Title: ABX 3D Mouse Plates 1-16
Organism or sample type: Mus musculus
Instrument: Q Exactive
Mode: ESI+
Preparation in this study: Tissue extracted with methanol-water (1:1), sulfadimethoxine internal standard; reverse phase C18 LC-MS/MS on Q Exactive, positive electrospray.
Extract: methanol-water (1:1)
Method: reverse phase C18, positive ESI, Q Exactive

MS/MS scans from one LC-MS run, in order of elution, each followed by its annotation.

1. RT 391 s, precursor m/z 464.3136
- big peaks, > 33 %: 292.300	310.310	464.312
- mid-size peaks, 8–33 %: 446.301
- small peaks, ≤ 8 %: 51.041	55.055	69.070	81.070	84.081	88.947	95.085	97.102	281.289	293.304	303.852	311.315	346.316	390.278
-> Likely formula C23H46NO6P ([M+H]+, ion C23H47NO6P+). Likely class: Glycerophospholipids.
Fragment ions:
  69.070 C5H9+
  81.070 C6H9+
  84.081 C5H10N+
  95.085 C7H11+
  97.102 C7H13+
  292.300 C20H38N+
  310.310 C20H40NO+
  390.278 C20H41NO4P+ (C3H6O2 lost)
  464.312 precursor
Candidates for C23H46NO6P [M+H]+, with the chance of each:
  CCCCCC=CCC=CCCCCCCCCNCCOP(=O)(O)OCC(O)CO (in silico) (0.13)
  none of these (0.87)

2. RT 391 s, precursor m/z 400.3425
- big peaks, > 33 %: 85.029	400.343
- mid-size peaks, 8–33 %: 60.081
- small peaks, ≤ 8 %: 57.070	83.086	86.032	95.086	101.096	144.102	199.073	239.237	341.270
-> The ion is C23H46NO4+. Likely class: Fatty Acyls.
Fragment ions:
  60.081 C3H10N+
  85.029 C4H5O2+
  341.270 C20H37O4+ (C3H9N lost)
  400.343 precursor

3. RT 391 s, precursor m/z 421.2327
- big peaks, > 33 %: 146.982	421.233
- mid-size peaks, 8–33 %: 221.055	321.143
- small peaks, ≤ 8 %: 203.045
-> Likely formula C18H39O7P ([M+Na]+, ion C18H39NaO7P+). Likely class: Organic phosphoric acids and derivatives.
Fragment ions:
  146.982 C2H5NaO4P+
  203.045 C6H13NaO4P+
  221.055 C6H15NaO5P+
  321.143 C12H27NaO6P+
  421.233 precursor
Candidates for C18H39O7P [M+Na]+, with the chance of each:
  Tri(butoxyethyl)phosphate, CCCCOCCOP(=O)(OCCOCCCC)OCCOCCCC (0.17)
  none of these (0.83)

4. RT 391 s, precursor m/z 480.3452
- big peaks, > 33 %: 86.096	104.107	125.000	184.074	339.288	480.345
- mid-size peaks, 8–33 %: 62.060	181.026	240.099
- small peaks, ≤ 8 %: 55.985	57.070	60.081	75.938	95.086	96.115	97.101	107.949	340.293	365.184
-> Likely formula C24H50NO6P ([M+H]+, ion C24H51NO6P+). Likely class: Glycerophospholipids.
Fragment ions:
  62.060 C2H8NO+
  86.096 C5H12N+
  97.101 C7H13+
  104.107 C5H14NO+
  125.000 C2H6O4P+
  181.026 C5H10O5P+
  184.074 C5H15NO4P+
  240.099 C8H19NO5P+
  480.345 precursor

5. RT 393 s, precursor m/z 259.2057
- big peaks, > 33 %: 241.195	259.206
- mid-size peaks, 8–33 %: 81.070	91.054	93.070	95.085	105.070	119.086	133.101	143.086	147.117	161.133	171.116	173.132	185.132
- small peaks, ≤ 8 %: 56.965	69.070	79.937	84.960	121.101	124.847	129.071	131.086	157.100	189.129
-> The ion is C18H27O+.
Fragment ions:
  69.070 C5H9+
  81.070 C6H9+
  91.054 C7H7+
  93.070 C7H9+
  95.085 C7H11+
  105.070 C8H9+
  119.086 C9H11+
  121.101 C9H13+
  129.071 C10H9+
  131.086 C10H11+
  133.101 C10H13+
  143.086 C11H11+
  147.117 C11H15+
  161.133 C12H17+ (C6H10O lost)
  171.116 C13H15+ (C5H12O lost)
  173.132 C13H17+ (C5H10O lost)
  185.132 C14H17+ (C4H10O lost)
  241.195 C18H25+ (H2O lost)
  259.206 precursor

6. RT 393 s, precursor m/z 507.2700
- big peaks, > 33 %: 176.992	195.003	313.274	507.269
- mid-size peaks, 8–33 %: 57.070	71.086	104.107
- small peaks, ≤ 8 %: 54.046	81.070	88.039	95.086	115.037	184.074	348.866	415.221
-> [M+Na]+ of LPG 16:0, C22H45O9P.
Fragment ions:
  57.070 C4H9+
  71.086 C5H11+
  81.070 C6H9+
  95.086 C7H11+
  115.037 C3H8NaO3+
  176.992 C3H7NaO5P+
  195.003 C3H9NaO6P+
  313.274 C19H37O3+
  415.221 C19H37NaO6P+ (C3H8O3 lost)
  507.269 precursor

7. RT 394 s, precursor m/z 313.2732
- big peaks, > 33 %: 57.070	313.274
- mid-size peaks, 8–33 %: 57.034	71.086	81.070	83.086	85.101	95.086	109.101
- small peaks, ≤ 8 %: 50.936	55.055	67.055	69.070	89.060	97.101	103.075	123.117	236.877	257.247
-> The ion is C19H37O3+. Likely class: Glycerolipids. May be an in-source fragment.
Fragment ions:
  55.055 C4H7+
  57.034 C3H5O+
  57.070 C4H9+
  67.055 C5H7+
  69.070 C5H9+
  71.086 C5H11+
  81.070 C6H9+
  83.086 C6H11+
  85.101 C6H13+
  95.086 C7H11+
  97.101 C7H13+
  109.101 C8H13+
  123.117 C9H15+
  313.274 precursor

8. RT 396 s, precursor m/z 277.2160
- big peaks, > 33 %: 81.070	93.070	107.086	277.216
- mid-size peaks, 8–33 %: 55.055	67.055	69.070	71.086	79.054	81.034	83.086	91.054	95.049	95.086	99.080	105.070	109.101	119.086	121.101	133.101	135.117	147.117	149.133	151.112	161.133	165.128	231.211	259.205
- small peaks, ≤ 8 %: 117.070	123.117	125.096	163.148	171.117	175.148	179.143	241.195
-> The ion is C18H29O2+.
Fragment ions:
  55.055 C4H7+
  67.055 C5H7+
  69.070 C5H9+
  71.086 C5H11+
  79.054 C6H7+
  81.034 C5H5O+
  81.070 C6H9+
  83.086 C6H11+
  91.054 C7H7+
  93.070 C7H9+
  95.049 C6H7O+
  95.086 C7H11+
  99.080 C6H11O+
  105.070 C8H9+
  107.086 C8H11+
  109.101 C8H13+
  117.070 C9H9+
  119.086 C9H11+
  121.101 C9H13+
  123.117 C9H15+
  125.096 C8H13O+
  133.101 C10H13+
  135.117 C10H15+
  147.117 C11H15+
  149.133 C11H17+
  151.112 C10H15O+
  161.133 C12H17+
  163.148 C12H19+
  165.128 C11H17O+
  175.148 C13H19+
  179.143 C12H19O+ (C6H10O lost)
  231.211 C17H27+ (CH2O2 lost)
  241.195 C18H25+ (2 H2O lost)
  259.205 C18H27O+ (H2O lost)
  277.216 precursor
